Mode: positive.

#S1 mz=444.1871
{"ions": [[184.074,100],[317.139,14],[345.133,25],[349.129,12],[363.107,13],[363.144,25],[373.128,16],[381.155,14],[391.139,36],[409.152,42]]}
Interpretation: No annotation. RT = 4.2 min

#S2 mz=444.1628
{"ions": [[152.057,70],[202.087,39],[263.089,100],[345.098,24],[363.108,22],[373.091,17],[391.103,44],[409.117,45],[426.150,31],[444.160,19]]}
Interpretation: C19H22N7O6+; most likely C19H21N7O6 as [M+H]+. No structure assigned. RT = 2.3 min.
Annotated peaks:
  152.057: C5H6N5O+
  202.087: C12H12NO2+
  263.089: C10H11N6O3+
  345.098: C17H11N7O2+•
  444.160: C19H22N7O6+ precursor

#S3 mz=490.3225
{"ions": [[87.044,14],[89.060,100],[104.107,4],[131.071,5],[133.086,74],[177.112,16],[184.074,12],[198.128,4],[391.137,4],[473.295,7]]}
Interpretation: C21H48NO11+; most likely C21H44O11 as [M+NH4]+. No structure assigned. RT = 4.3 min.
Annotated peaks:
  87.044: C4H7O2+
  89.060: C4H9O2+
  131.071: C6H11O3+
  133.086: C6H13O3+
  177.112: C8H17O4+
  184.074: C9H12O4+•
  198.128: C14H16N+
  473.295: C21H45O11+ loss of NH3
Structure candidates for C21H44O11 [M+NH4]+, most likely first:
  COCCOCCOCCOCCOCCOCCOCCOCCOCCOCCO, p=0.30
  OCCOCCOCCOCCOCCCOCCOCCOCCOCCOCCO (in silico), p=0.03
  CC(O)COCCOCCOCCOCCOCCOCCOCCOCCOCCO, p=0.03
  not listed, p=0.64

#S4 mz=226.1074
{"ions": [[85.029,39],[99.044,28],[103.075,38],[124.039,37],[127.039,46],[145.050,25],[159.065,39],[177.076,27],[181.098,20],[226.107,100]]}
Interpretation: Formula C11H15NO4 ([M+H]+), rings plus double bonds: 5. No structure assigned. RT = 1.0 min.
Annotated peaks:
  85.029: C4H5O2+
  99.044: C5H7O2+
  103.075: C5H11O2+
  124.039: C6H6NO2+
  127.039: C6H7O3+ loss of C5H9NO
  145.050: C6H9O4+ loss of C5H7N
  159.065: C7H11O4+ loss of C4H5N
  226.107: C11H16NO4+ precursor

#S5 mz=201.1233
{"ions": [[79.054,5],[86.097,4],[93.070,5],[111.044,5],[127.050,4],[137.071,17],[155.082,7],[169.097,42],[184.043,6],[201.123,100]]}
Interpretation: Ion formula C9H17N2O3+; adduct and structure open. RT = 1.1 min.
Annotated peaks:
  79.054: C6H7+
  86.097: C5H12N+
  93.070: C7H9+
  111.044: C6H7O2+ loss of C3H10N2O
  127.050: C5H7N2O2+ loss of C4H10O
  137.071: C7H9N2O+ loss of C2H8O2
  155.082: C7H11N2O2+ loss of C2H6O
  169.097: C8H13N2O2+ loss of CH4O
  201.123: C9H17N2O3+ precursor

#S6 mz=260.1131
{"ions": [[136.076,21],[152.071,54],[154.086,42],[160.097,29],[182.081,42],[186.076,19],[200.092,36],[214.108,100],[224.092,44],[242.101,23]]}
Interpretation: Unassigned. RT = 1.1 min

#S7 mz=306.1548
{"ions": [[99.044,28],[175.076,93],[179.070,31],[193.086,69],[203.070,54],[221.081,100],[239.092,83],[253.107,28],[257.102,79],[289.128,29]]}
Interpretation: C13H24NO7+; most likely C13H20O7 as [M+NH4]+. No structure assigned. RT = 3.7 min.
Annotated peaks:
  99.044: C5H7O2+
  175.076: C11H11O2+
  179.070: C10H11O3+
  193.086: C11H13O3+
  203.070: C12H11O3+
  221.081: C12H13O4+ loss of CH11NO3
  239.092: C12H15O5+ loss of CH9NO2
  253.107: C13H17O5+ loss of 2 H2O + NH3
  257.102: C12H17O6+ loss of CH7NO
  289.128: C13H21O7+ loss of NH3

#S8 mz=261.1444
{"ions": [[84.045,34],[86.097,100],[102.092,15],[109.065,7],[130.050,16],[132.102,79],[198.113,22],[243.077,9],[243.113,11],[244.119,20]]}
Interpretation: C11H21N2O5+; most likely C11H20N2O5 as [M+H]+. No structure assigned. RT = 2.6 min.
Annotated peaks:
  84.045: C4H6NO+
  86.097: C5H12N+
  102.092: C5H12NO+
  109.065: C7H9O+
  130.050: C5H8NO3+
  132.102: C6H14NO2+
  198.113: C10H16NO3+ loss of CH5NO2
  244.119: C11H18NO5+ loss of NH3
Structure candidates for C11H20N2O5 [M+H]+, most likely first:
  gamma-Glutamylleucine, CC(C)CC(NC(=O)CCC(N)C(=O)O)C(=O)O, p=0.30
  gamma-Glu-Ile, CCC(C)C(NC(=O)CCC(N)C(=O)O)C(=O)O, p=0.11
  not listed, p=0.59

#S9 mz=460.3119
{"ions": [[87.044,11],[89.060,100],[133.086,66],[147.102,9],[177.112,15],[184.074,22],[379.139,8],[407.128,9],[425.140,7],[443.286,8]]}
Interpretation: C20H46NO10+; most likely C20H42O10 as [M+NH4]+. No structure assigned. Likely class: Organooxygen compounds. RT = 4.5 min.
Annotated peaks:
  87.044: C4H7O2+
  89.060: C4H9O2+
  133.086: C6H13O3+
  147.102: C7H15O3+
  177.112: C8H17O4+
  184.074: C9H12O4+•
  443.286: C20H43O10+ loss of NH3

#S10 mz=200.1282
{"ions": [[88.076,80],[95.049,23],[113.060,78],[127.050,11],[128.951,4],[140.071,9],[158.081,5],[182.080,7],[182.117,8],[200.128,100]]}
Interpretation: Ion formula C10H18NO3+; adduct and structure open. RT = 1.1 min.
Annotated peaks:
  88.076: C4H10NO+
  95.049: C6H7O+
  113.060: C6H9O2+ loss of C4H9NO
  140.071: C7H10NO2+ loss of C3H8O
  158.081: C7H12NO3+ loss of C3H6
  200.128: C10H18NO3+ precursor

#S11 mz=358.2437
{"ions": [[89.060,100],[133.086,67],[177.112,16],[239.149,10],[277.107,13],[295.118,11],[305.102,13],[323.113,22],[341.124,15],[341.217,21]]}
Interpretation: C15H36NO8+; most likely C15H32O8 as [M+NH4]+. No structure assigned. RT = 3.7 min.
Annotated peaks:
  89.060: C4H9O2+
  133.086: C6H13O3+
  177.112: C8H17O4+
  239.149: C10H23O6+
  341.217: C15H33O8+ loss of NH3
Structure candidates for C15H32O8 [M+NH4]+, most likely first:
  COCCOCCOCCOCCOCCOCCOCCO, p=0.08
  OCCCOCCOCCOCCOCCOCCOCCO, p=0.05
  not listed, p=0.87

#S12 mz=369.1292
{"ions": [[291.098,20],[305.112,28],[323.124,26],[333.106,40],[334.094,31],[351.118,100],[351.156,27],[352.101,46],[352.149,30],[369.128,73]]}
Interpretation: Ion formula C16H21N2O8+; adduct and structure open. RT = 2.2 min.
Annotated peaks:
  291.098: C14H15N2O5+ loss of C2H6O3
  305.112: C12H19NO8+•
  323.124: C15H19N2O6+ loss of CH2O2
  334.094: C16H16NO7+ loss of H2O + NH3
  351.118: C16H19N2O7+ loss of H2O
  369.128: C16H21N2O8+ precursor

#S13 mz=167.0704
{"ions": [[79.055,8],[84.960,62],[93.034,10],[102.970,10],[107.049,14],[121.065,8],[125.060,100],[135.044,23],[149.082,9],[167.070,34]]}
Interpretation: Ion formula C9H11O3+; adduct and structure open. RT = 2.4 min.
Annotated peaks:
  79.055: C6H7+ loss of C3H4O3
  93.034: C6H5O+ loss of C3H6O2
  107.049: C7H7O+ loss of C2H4O2
  121.065: C8H9O+ loss of CH2O2
  125.060: C7H9O2+ loss of C2H2O
  135.044: C8H7O2+ loss of CH4O
  167.070: C9H11O3+ precursor

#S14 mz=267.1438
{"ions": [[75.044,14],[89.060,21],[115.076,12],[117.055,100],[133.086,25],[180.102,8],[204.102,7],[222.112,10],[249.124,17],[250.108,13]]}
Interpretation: C11H23O7+; most likely C11H22O7 as [M+H]+. No structure assigned. RT = 3.3 min.
Annotated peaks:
  75.044: C3H7O2+
  89.060: C4H9O2+
  115.076: C6H11O2+
  117.055: C5H9O3+
  133.086: C6H13O3+
Structure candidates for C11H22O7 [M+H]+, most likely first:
  COC(=O)COCCOCCOCCOCCO, p=0.22
  not listed, p=0.78

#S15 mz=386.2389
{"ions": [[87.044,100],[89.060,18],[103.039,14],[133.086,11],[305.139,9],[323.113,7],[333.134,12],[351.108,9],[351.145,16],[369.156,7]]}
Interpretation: C16H36NO9+; most likely C16H32O9 as [M+NH4]+. No structure assigned. RT = 4.2 min.
Annotated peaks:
  87.044: C4H7O2+
  89.060: C4H9O2+
  103.039: C4H7O3+
  133.086: C6H13O3+

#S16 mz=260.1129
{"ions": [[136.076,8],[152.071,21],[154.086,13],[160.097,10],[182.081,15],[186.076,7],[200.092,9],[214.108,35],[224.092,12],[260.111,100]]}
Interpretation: No annotation. RT = 1.2 min

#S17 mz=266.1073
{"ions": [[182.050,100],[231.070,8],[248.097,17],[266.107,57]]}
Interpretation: Ion formula C11H16N5OS+; adduct and structure open. Likely class: Imidazopyrimidines. RT = 4.5 min.
Annotated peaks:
  182.050: C6H8N5S+ loss of C5H8O
  231.070: C11H11N4S+ loss of H2O + NH3
  248.097: C11H14N5S+ loss of H2O
  266.107: C11H16N5OS+ precursor

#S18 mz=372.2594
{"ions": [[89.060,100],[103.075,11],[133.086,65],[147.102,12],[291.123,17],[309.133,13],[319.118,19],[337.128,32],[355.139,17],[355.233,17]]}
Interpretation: C16H38NO8+; most likely C16H34O8 as [M+NH4]+. No structure assigned. RT = 4.1 min.
Annotated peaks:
  89.060: C4H9O2+
  103.075: C5H11O2+
  133.086: C6H13O3+
  147.102: C7H15O3+
  355.233: C16H35O8+ loss of NH3

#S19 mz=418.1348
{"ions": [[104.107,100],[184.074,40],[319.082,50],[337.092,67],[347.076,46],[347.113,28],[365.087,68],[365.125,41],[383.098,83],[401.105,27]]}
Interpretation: Level 4: C17H24NO11+. RT = 2.0 min.
Annotated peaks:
  184.074: C9H12O4+•
  319.082: C16H15O7+ loss of CH9NO4
  337.092: C16H17O8+ loss of CH7NO3
  347.076: C17H15O8+ loss of H9NO3
  365.087: C17H17O9+ loss of 2 H2O + NH3
  383.098: C17H19O10+ loss of H2O + NH3

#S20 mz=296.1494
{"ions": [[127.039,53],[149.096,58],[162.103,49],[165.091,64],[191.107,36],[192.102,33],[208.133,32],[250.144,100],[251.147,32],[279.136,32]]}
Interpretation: Unknown. RT = 3.2 min

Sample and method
Source given for the study: Ocean Environmental Samples
MS platform: Q Exactive
Study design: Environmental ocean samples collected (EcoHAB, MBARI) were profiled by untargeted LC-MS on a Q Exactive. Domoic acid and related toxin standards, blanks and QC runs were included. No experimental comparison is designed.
Sample: method: Q Exactive
Title: 220420 EcoHABMBARI0421 EnvMetabOrbi
